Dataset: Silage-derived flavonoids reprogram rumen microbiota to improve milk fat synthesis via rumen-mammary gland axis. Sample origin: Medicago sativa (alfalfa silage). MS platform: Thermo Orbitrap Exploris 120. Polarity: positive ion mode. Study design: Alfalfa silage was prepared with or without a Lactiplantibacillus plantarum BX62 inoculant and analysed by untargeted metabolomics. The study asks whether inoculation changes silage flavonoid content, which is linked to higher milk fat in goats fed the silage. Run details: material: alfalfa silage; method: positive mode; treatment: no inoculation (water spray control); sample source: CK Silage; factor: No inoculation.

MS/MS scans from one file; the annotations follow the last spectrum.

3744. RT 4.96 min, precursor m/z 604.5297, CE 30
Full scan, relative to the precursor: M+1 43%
67.0543(513) [C5H7+]; 69.0698(405) [C5H9+]; 81.0699(999) [C6H9+]; 83.0855(387) [C6H11+]; 93.0699(322) [C7H9+];
95.0855(917) [C7H11+]; 97.1013(350) [C7H13+]; 109.1012(520) [C8H13+]; 121.1013(491) [C9H13+]; 279.2320(861) [C18H31O2+]
3748. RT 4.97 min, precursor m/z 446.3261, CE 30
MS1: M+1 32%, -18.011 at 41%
69.0699(160) [C5H9+]; 81.0700(179) [C6H9+]; 83.0856(156) [C6H11+]; 95.0854(189) [C7H11+]; 107.0856(154) [C8H11+];
109.1011(114) [C8H13+]; 120.0808(700) [C8H10N+]; 121.1009(119) [C9H13+]; 133.0648(183) [C9H9O+]; 166.0863(999) [C9H12NO2+]
3750. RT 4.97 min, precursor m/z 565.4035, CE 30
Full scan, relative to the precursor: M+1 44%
95.0856(165) [C7H11+]; 107.0855(156) [C8H11+]; 109.1012(221) [C8H13+]; 119.0855(242) [C9H11+]; 121.1012(285) [C9H13+];
133.1012(266) [C10H13+]; 135.1170(245) [C10H15+]; 145.1012(222) [C11H13+]; 157.1011(152) [C12H13+]; 565.4010(999) [C40H53O2+ precursor]
3755. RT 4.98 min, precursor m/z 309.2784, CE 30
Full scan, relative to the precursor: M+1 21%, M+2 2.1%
69.0699(644) [C5H9+]; 81.0698(556) [C6H9+]; 83.0855(642) [C6H11+]; 95.0854(541) [C7H11+]; 97.1011(577) [C7H13+];
109.1011(451) [C8H13+]; 121.1011(290) [C9H13+ loss of C11H24O2]; 149.1324(305) [C11H17+ loss of C9H20O2]; 245.2263(999) [C18H29+ loss of C2H8O2]; 263.2369(979) [C18H31O+ loss of C2H6O]
3760. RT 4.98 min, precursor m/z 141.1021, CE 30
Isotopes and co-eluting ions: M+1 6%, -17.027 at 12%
44.0495(22); 55.0544(25); 58.0651(56) [C3H8N+ loss of C4H5NO]; 83.0855(23); 84.0444(197) [C4H6NO+ loss of C3H7N];
97.1010(31); 124.0757(999) [C7H10NO+ loss of NH3]; 125.0795(41); 125.0959(31); 141.1020(192) [C7H13N2O+ precursor]

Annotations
3744 (604.5297): The ion is C38H70NO4+.
3748 (446.3261): The ion is C27H44NO4+.
3750 (565.4035): Ion formula probably C40H53O2+.
3755 (309.2784): Ion C20H37O2+, likely [M+H]+ of C20H36O2; structure open.
3760 (141.1021): The ion is C7H13N2O+.
